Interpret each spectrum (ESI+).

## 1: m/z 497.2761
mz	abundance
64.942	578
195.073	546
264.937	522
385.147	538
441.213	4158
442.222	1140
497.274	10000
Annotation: Fragment formulas: 441.213 C29H27F2N2+, 195.073 C10H9F2N2+. C33H35F2N2+ fits the precursor and fragments; [M+H]+ of C33H34F2N2. Structure not assigned. Retention time: 5.6 min.

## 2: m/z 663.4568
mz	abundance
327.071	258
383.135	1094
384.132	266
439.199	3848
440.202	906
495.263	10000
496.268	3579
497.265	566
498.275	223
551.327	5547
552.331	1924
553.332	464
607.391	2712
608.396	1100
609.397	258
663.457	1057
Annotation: The precursor loses C4H8 (butene) to 607.391. [M+H]+, C42H63O4P, CC(C)(C)c1ccc(OP(=O)(Oc2ccc(C(C)(C)C)cc2C(C)(C)C)Oc2ccc(C(C)(C)C)cc2C(C)(C)C)c(C(C)(C)C)c1, Tris(2,4-di-tert-butylphenyl)phosphate [level 2]. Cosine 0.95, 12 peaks. Retention time: 8.3 min.

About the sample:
Sample origin: Paenibacillus
Acquired on: impact HD
Study design: Paenibacillus cultures were grown in nutrient broth or BHI medium supplemented with coffee extracts or other additives (S1, S2) at several doses. Cultures were sampled at 48 h and 96 h to see how additives change the metabolome.
Medium: Nutrient Broth
Material: bacterial culture extract
Treatment: coffee extract
Time: 48 h
Dataset: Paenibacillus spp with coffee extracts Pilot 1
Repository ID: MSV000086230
